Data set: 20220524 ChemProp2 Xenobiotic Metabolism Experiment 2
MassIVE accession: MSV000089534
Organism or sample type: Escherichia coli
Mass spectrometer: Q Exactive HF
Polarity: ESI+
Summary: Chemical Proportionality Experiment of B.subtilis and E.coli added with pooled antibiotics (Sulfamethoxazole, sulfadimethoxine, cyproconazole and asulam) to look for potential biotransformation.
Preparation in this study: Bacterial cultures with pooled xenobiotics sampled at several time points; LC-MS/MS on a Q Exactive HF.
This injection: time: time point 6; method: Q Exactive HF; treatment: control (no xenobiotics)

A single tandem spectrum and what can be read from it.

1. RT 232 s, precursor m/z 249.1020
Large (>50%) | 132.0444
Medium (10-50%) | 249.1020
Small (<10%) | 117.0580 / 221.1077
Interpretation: Likely formula C16H12N2O ([M+H]+, ion C16H13N2O+).
Annotated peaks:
249.1020 C16H13N2O+ (precursor)
221.1077 C15H13N2+ loss of CO
132.0444 C8H6NO+ loss of C8H7N
